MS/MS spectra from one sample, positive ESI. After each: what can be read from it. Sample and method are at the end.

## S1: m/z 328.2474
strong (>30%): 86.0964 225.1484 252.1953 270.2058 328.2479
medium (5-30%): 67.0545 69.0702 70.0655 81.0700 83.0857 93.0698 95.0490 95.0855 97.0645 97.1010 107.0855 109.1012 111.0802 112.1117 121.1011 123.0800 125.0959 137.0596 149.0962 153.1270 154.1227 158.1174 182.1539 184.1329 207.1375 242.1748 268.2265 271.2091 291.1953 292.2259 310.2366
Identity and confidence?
C18H34NO4+; most likely C18H33NO4 as [M+H]+. No structure assigned. Confidence 0.73. Retention 3.4 min.
Assigned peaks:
  67.0545 = C5H7+
  69.0702 = C5H9+
  70.0655 = C4H8N+
  81.0700 = C6H9+
  83.0857 = C6H11+
  86.0964 = C5H12N+
  93.0698 = C7H9+
  95.0490 = C6H7O+
  95.0855 = C7H11+
  97.0645 = C6H9O+
  97.1010 = C7H13+
  107.0855 = C8H11+
  109.1012 = C8H13+
  111.0802 = C7H11O+
  112.1117 = C7H14N+
  121.1011 = C9H13+
  123.0800 = C8H11O+
  125.0959 = C8H13O+
  137.0596 = C8H9O2+
  149.0962 = C10H13O+
  153.1270 = C10H17O+
  154.1227 = C9H16NO+
  158.1174 = C8H16NO2+
  182.1539 = C11H20NO+
  184.1329 = C10H18NO2+
  225.1484 = C13H21O3+
  242.1748 = C13H24NO3+ (C5H10O lost)
  252.1953 = C15H26NO2+ (C3H8O2 lost)
  268.2265 = C16H30NO2+ (C2H4O2 lost)
  270.2058 = C15H28NO3+ (C3H6O lost)
  292.2259 = C18H30NO2+ (2 H2O lost)
  310.2366 = C18H32NO3+ (H2O lost)
  328.2479 = C18H34NO4+ precursor

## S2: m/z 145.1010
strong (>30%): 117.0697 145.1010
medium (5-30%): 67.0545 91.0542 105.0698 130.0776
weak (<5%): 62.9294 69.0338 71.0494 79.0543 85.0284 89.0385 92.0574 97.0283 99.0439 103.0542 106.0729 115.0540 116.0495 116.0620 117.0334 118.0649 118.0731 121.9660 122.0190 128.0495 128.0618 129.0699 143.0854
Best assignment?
The ion is C11H13+. Confidence 1.00. Retention 3.3 min.
Assigned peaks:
  67.0545 = C5H7+ (C6H6 lost)
  79.0543 = C6H7+ (C5H6 lost)
  89.0385 = C7H5+ (C4H8 lost)
  91.0542 = C7H7+ (C4H6 lost)
  103.0542 = C8H7+ (C3H6 lost)
  105.0698 = C8H9+ (C3H4 lost)
  115.0540 = C9H7+ (C2H6 lost)
  117.0697 = C9H9+ (C2H4 lost)
  130.0776 = C10H10+•
  145.1010 = C11H13+ precursor

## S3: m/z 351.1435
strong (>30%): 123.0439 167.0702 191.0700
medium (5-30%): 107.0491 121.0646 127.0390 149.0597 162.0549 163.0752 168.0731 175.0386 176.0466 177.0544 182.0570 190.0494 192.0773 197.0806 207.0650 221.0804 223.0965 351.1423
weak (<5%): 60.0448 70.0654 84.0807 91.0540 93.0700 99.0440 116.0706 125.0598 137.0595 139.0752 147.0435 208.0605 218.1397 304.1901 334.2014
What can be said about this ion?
C18H23O7+; most likely C18H22O7 as [M+H]+. No structure assigned. Confidence 0.90. Retention 3.4 min.
Assigned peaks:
  107.0491 = C7H7O+
  121.0646 = C8H9O+
  123.0439 = C7H7O2+
  127.0390 = C6H7O3+
  137.0595 = C8H9O2+
  139.0752 = C8H11O2+
  149.0597 = C9H9O2+
  163.0752 = C10H11O2+
  167.0702 = C9H11O3+
  175.0386 = C10H7O3+
  177.0544 = C10H9O3+
  182.0570 = C9H10O4+•
  191.0700 = C11H11O3+
  192.0773 = C11H12O3+•
  197.0806 = C10H13O4+
  207.0650 = C11H11O4+
  221.0804 = C12H13O4+
  223.0965 = C12H15O4+
  351.1423 = C18H23O7+ precursor

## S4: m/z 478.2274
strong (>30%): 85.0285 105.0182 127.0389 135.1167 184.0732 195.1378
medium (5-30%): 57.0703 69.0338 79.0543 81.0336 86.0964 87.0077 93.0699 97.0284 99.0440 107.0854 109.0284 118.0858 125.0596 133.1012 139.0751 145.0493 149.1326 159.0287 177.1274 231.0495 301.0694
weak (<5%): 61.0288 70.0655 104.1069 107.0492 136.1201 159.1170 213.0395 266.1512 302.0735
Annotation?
Formula only (level 4): ion C21H36NO11+; adduct uncertain. Retention 3.7 min.
Assigned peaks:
  57.0703 = C4H9+
  69.0338 = C4H5O+
  79.0543 = C6H7+
  81.0336 = C5H5O+
  85.0285 = C4H5O2+
  87.0077 = C3H3O3+
  93.0699 = C7H9+
  97.0284 = C5H5O2+
  99.0440 = C5H7O2+
  105.0182 = C3H5O4+
  107.0492 = C7H7O+
  107.0854 = C8H11+
  109.0284 = C6H5O2+
  125.0596 = C7H9O2+
  127.0389 = C6H7O3+
  133.1012 = C10H13+
  135.1167 = C10H15+
  139.0751 = C8H11O2+
  145.0493 = C6H9O4+
  149.1326 = C11H17+
  159.0287 = C6H7O5+
  159.1170 = C12H15+
  177.1274 = C12H17O+
  184.0732 = C9H12O4+•
  195.1378 = C12H19O2+
  213.0395 = C9H9O6+
  231.0495 = C9H11O7+

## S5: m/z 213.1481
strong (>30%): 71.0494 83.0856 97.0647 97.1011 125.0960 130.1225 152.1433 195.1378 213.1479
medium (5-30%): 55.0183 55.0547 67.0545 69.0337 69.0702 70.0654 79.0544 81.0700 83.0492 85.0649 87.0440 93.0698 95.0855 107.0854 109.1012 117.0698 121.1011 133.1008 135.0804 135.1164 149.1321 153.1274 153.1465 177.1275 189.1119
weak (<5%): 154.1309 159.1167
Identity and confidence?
The ion is C12H21O3+. Confidence 1.00. Retention 3.4 min.
Assigned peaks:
  55.0183 = C3H3O+
  55.0547 = C4H7+
  67.0545 = C5H7+
  69.0337 = C4H5O+
  69.0702 = C5H9+
  71.0494 = C4H7O+
  79.0544 = C6H7+
  81.0700 = C6H9+
  83.0492 = C5H7O+
  83.0856 = C6H11+
  85.0649 = C5H9O+
  87.0440 = C4H7O2+
  93.0698 = C7H9+
  95.0855 = C7H11+
  97.0647 = C6H9O+
  97.1011 = C7H13+
  107.0854 = C8H11+
  109.1012 = C8H13+
  117.0698 = C9H9+ (C3H12O3 lost)
  121.1011 = C9H13+ (C3H8O3 lost)
  125.0960 = C8H13O+ (C4H8O2 lost)
  133.1008 = C10H13+ (C2H8O3 lost)
  135.0804 = C9H11O+ (C3H10O2 lost)
  135.1164 = C10H15+ (C2H6O3 lost)
  149.1321 = C11H17+ (CH2O2 + H2O lost)
  153.1274 = C10H17O+ (C2H4O2 lost)
  159.1167 = C12H15+ (3 H2O lost)
  177.1275 = C12H17O+ (2 H2O lost)
  195.1378 = C12H19O2+ (H2O lost)
  213.1479 = C12H21O3+ precursor

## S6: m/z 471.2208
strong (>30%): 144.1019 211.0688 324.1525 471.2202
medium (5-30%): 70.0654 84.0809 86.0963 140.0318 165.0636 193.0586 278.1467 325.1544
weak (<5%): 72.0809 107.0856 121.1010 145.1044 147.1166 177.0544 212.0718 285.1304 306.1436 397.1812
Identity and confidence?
C22H32N4NaO6+; most likely C22H32N4O6 as [M+Na]+. No structure assigned. Confidence 0.93. Retention 3.6 min.
Assigned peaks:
  70.0654 = C4H8N+
  84.0809 = C5H10N+
  86.0963 = C5H12N+
  140.0318 = C4H7NNaO3+
  144.1019 = C7H14NO2+
  165.0636 = C6H10N2NaO2+
  193.0586 = C7H10N2NaO3+
  211.0688 = C7H12N2NaO4+
  278.1467 = C12H21N3NaO3+
  285.1304 = C12H22NaO6+
  324.1525 = C13H23N3NaO5+
  471.2202 = C22H32N4NaO6+ precursor

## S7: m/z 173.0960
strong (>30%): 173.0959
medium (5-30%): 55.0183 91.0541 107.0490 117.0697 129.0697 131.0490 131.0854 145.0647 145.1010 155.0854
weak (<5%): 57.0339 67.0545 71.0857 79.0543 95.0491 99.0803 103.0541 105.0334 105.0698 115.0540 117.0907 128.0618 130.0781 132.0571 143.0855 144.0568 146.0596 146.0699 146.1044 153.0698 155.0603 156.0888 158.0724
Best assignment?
The ion is C12H13O+. Confidence 1.00. Retention 3.3 min.
Assigned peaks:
  55.0183 = C3H3O+
  57.0339 = C3H5O+
  67.0545 = C5H7+
  79.0543 = C6H7+ (C6H6O lost)
  91.0541 = C7H7+ (C5H6O lost)
  95.0491 = C6H7O+ (C6H6 lost)
  103.0541 = C8H7+ (C4H6O lost)
  105.0698 = C8H9+ (C4H4O lost)
  107.0490 = C7H7O+ (C5H6 lost)
  115.0540 = C9H7+ (C3H6O lost)
  117.0697 = C9H9+ (C3H4O lost)
  129.0697 = C10H9+ (C2H4O lost)
  131.0490 = C9H7O+ (C3H6 lost)
  131.0854 = C10H11+ (C2H2O lost)
  143.0855 = C11H11+ (CH2O lost)
  145.0647 = C10H9O+ (C2H4 lost)
  145.1010 = C11H13+ (CO lost)
  155.0854 = C12H11+ (H2O lost)
  158.0724 = C11H10O+•
  173.0959 = C12H13O+ precursor

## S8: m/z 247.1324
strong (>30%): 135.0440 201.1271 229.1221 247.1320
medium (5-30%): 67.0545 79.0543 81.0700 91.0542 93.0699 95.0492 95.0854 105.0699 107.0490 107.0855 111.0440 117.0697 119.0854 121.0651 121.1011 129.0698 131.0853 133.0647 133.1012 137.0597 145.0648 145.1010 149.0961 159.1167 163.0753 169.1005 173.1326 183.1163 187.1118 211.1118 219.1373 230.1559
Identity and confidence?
The ion is C15H19O3+. Confidence 1.00. Retention 3.6 min.
Assigned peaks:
  67.0545 = C5H7+
  79.0543 = C6H7+
  81.0700 = C6H9+
  91.0542 = C7H7+
  93.0699 = C7H9+
  95.0492 = C6H7O+
  95.0854 = C7H11+
  105.0699 = C8H9+
  107.0490 = C7H7O+
  107.0855 = C8H11+
  111.0440 = C6H7O2+
  117.0697 = C9H9+
  119.0854 = C9H11+
  121.0651 = C8H9O+
  121.1011 = C9H13+
  129.0698 = C10H9+
  131.0853 = C10H11+
  133.0647 = C9H9O+
  133.1012 = C10H13+
  135.0440 = C8H7O2+
  137.0597 = C8H9O2+
  145.0648 = C10H9O+
  145.1010 = C11H13+
  149.0961 = C10H13O+ (C5H6O2 lost)
  159.1167 = C12H15+ (C3H4O3 lost)
  163.0753 = C10H11O2+ (C5H8O lost)
  169.1005 = C13H13+ (C2H6O3 lost)
  173.1326 = C13H17+ (C2H2O3 lost)
  183.1163 = C14H15+ (CH2O2 + H2O lost)
  187.1118 = C13H15O+ (C2H4O2 lost)
  201.1271 = C14H17O+ (CH2O2 lost)
  211.1118 = C15H15O+ (2 H2O lost)
  219.1373 = C14H19O2+ (CO lost)
  229.1221 = C15H17O2+ (H2O lost)
  247.1320 = C15H19O3+ precursor

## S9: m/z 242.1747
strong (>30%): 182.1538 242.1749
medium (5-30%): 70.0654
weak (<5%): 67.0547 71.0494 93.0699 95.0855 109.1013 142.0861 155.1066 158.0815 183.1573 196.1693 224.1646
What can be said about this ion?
C13H24NO3+; most likely C13H23NO3 as [M+H]+. No structure assigned. Confidence 0.76. Retention 3.4 min.
Assigned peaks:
  70.0654 = C4H8N+
  95.0855 = C7H11+
  182.1538 = C11H20NO+ (C2H4O2 lost)
  224.1646 = C13H22NO2+ (H2O lost)
  242.1749 = C13H24NO3+ precursor

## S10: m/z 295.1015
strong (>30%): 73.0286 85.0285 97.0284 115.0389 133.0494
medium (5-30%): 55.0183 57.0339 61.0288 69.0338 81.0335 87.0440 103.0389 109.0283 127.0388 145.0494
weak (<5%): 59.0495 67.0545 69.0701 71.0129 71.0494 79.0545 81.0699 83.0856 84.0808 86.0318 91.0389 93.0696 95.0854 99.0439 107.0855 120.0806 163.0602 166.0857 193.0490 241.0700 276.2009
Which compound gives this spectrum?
The ion is C11H19O9+. Confidence 1.00. Retention 3.5 min.
Assigned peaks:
  55.0183 = C3H3O+
  57.0339 = C3H5O+
  61.0288 = C2H5O2+
  69.0338 = C4H5O+
  73.0286 = C3H5O2+
  81.0335 = C5H5O+
  85.0285 = C4H5O2+
  87.0440 = C4H7O2+
  97.0284 = C5H5O2+
  99.0439 = C5H7O2+
  103.0389 = C4H7O3+
  109.0283 = C6H5O2+
  115.0389 = C5H7O3+
  127.0388 = C6H7O3+
  133.0494 = C5H9O4+
  145.0494 = C6H9O4+

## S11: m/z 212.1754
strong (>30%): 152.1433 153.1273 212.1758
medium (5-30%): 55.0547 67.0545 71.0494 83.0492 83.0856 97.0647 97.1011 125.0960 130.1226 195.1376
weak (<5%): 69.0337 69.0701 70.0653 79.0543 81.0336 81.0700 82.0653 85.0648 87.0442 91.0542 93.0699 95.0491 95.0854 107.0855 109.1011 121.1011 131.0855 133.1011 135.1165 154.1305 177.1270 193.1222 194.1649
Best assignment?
Ion formula probably C11H22N3O+. Confidence 0.70. Retention 3.4 min.
Assigned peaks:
  55.0547 = C4H7+
  67.0545 = C5H7+
  71.0494 = C4H7O+
  81.0336 = C5H5O+
  81.0700 = C6H9+
  83.0492 = C5H7O+
  83.0856 = C6H11+
  95.0854 = C7H11+
  97.0647 = C6H9O+
  97.1011 = C7H13+
  125.0960 = C8H13O+ (C3H9N3 lost)
  130.1226 = C7H16NO+ (C4H6N2 lost)
  152.1433 = C10H18N+ (CH4N2O lost)
  153.1273 = C10H17O+ (CH5N3 lost)
  212.1758 = C11H22N3O+ precursor

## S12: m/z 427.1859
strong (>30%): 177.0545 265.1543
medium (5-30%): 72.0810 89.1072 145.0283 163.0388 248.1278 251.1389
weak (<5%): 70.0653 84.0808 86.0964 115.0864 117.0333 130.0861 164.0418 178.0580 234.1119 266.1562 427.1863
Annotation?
C23H27N2O6+; most likely C23H26N2O6 as [M+H]+. No structure assigned. Class: Phenols. Confidence 1.00. Retention 3.5 min.
Chance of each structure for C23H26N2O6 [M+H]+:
  COc1cc(C=CC(=O)NCCCCNC(=O)C=Cc2ccc(O)c(O)c2)ccc1O (in silico) (0.20)
  none of these (0.80)
Assigned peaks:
  72.0810 = C4H10N+
  89.1072 = C4H13N2+
  145.0283 = C9H5O2+
  163.0388 = C9H7O3+
  177.0545 = C10H9O3+
  248.1278 = C14H18NO3+
  251.1389 = C13H19N2O3+
  265.1543 = C14H21N2O3+
  427.1863 = C23H27N2O6+ precursor

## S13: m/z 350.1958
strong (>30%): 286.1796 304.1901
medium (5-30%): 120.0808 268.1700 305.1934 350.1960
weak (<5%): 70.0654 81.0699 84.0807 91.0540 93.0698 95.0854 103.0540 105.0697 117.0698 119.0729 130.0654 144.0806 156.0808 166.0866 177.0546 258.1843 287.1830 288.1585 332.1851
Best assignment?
C19H28NO5+; most likely C19H27NO5 as [M+H]+. No structure assigned. Class: Carboxylic acids and derivatives. Confidence 0.91. Retention 3.4 min.
Assigned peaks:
  120.0808 = C8H10N+
  268.1700 = C18H22NO+ (CH6O4 lost)
  286.1796 = C18H24NO2+ (CH2O2 + H2O lost)
  304.1901 = C18H26NO3+ (CH2O2 lost)
  350.1960 = C19H28NO5+ precursor

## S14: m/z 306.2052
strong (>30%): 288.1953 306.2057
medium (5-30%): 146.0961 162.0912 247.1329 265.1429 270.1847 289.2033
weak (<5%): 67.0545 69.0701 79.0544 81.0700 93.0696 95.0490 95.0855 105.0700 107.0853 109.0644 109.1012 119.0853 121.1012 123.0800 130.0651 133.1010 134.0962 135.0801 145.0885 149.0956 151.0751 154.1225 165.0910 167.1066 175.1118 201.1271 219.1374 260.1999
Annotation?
The ion is C18H28NO3+. Confidence 1.00. Retention 3.4 min.
Assigned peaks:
  95.0855 = C7H11+
  134.0962 = C9H12N+
  146.0961 = C10H12N+
  162.0912 = C10H12NO+
  247.1329 = C15H19O3+ (C3H9N lost)
  270.1847 = C18H24NO+ (2 H2O lost)
  288.1953 = C18H26NO2+ (H2O lost)
  306.2057 = C18H28NO3+ precursor

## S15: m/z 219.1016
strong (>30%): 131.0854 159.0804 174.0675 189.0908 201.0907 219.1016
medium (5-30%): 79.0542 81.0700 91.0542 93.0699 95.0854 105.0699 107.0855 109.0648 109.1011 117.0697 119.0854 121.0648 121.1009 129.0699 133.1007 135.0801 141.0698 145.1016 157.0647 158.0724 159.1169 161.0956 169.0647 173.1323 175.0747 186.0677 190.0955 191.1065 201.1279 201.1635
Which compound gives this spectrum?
The ion is C13H15O3+. Confidence 1.00. Retention 3.5 min.
Assigned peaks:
  79.0542 = C6H7+
  81.0700 = C6H9+
  91.0542 = C7H7+
  93.0699 = C7H9+
  95.0854 = C7H11+
  105.0699 = C8H9+
  107.0855 = C8H11+
  109.0648 = C7H9O+
  117.0697 = C9H9+
  119.0854 = C9H11+
  121.0648 = C8H9O+ (C5H6O2 lost)
  121.1009 = C9H13+ (C4H2O3 lost)
  129.0699 = C10H9+ (C3H6O3 lost)
  131.0854 = C10H11+ (C3H4O3 lost)
  133.1007 = C10H13+ (C3H2O3 lost)
  135.0801 = C9H11O+ (C4H4O2 lost)
  141.0698 = C11H9+ (C2H6O3 lost)
  145.1016 = C11H13+ (C2H2O3 lost)
  157.0647 = C11H9O+ (C2H6O2 lost)
  159.0804 = C11H11O+ (C2H4O2 lost)
  161.0956 = C11H13O+ (C2H2O2 lost)
  169.0647 = C12H9O+ (CH6O2 lost)
  174.0675 = C11H10O2+•
  175.0747 = C11H11O2+ (C2H4O lost)
  186.0677 = C12H10O2+•
  189.0908 = C12H13O2+ (CH2O lost)
  191.1065 = C12H15O2+ (CO lost)
  201.0907 = C13H13O2+ (H2O lost)
  219.1016 = C13H15O3+ precursor

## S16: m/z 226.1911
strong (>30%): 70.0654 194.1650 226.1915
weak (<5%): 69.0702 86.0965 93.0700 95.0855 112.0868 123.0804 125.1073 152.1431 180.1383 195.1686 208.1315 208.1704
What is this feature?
C12H24N3O+; most likely C12H23N3O as [M+H]+. No structure assigned. Confidence 0.94. Retention 3.4 min.
Assigned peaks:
  70.0654 = C4H8N+
  86.0965 = C5H12N+
  112.0868 = C5H10N3+
  152.1431 = C10H18N+ (C2H6N2O lost)
  194.1650 = C11H20N3+ (CH4O lost)
  226.1915 = C12H24N3O+ precursor

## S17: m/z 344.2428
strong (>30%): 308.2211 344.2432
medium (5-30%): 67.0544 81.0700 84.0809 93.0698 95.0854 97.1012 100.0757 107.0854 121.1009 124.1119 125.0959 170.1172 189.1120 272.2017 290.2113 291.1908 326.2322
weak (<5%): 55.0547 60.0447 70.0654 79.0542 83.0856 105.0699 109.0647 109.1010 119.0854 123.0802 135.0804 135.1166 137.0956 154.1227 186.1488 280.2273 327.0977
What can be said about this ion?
The ion is C18H34NO5+. Confidence 0.99. Retention 3.5 min.
Assigned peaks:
  55.0547 = C4H7+
  60.0447 = C2H6NO+
  67.0544 = C5H7+
  70.0654 = C4H8N+
  79.0542 = C6H7+
  81.0700 = C6H9+
  83.0856 = C6H11+
  84.0809 = C5H10N+
  93.0698 = C7H9+
  95.0854 = C7H11+
  97.1012 = C7H13+
  100.0757 = C5H10NO+
  105.0699 = C8H9+
  107.0854 = C8H11+
  109.0647 = C7H9O+
  109.1010 = C8H13+
  119.0854 = C9H11+
  121.1009 = C9H13+
  123.0802 = C8H11O+
  124.1119 = C8H14N+
  125.0959 = C8H13O+
  135.0804 = C9H11O+
  135.1166 = C10H15+
  137.0956 = C9H13O+
  154.1227 = C9H16NO+
  170.1172 = C9H16NO2+
  186.1488 = C10H20NO2+
  189.1120 = C9H17O4+
  272.2017 = C18H26NO+ (H8O4 lost)
  280.2273 = C17H30NO2+ (CH2O2 + H2O lost)
  290.2113 = C18H28NO2+ (3 H2O lost)
  308.2211 = C18H30NO3+ (2 H2O lost)
  326.2322 = C18H32NO4+ (H2O lost)
  344.2432 = C18H34NO5+ precursor

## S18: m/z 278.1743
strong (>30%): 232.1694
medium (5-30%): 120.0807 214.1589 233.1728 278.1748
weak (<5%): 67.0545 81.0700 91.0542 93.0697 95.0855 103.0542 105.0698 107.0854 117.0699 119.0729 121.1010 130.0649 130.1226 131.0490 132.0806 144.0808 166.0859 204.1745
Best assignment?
C16H24NO3+; most likely C16H23NO3 as [M+H]+. No structure assigned. Class: Carboxylic acids and derivatives. Confidence 0.99. Retention 3.6 min.
Chance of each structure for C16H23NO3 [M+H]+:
  CCCCCC(=O)CNC(Cc1ccccc1)C(=O)O (in silico) (0.18)
  none of these (0.82)
Assigned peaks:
  120.0807 = C8H10N+
  214.1589 = C15H20N+ (CH2O2 + H2O lost)
  232.1694 = C15H22NO+ (CH2O2 lost)
  278.1748 = C16H24NO3+ precursor

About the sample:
Source given for the study: C57BL/6N
Mass spectrometer: Q Exactive
Preparation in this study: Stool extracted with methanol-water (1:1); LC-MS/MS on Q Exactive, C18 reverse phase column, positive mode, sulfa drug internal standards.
Sample metadata: method: C18 reverse phase, positive mode, Q Exactive; latitude and longitude as deposited: 42.06 N, 87.67 W; time: necropsy; extract: methanol-water (1:1); material: control food
Data set: ONR Primary - Stool
MassIVE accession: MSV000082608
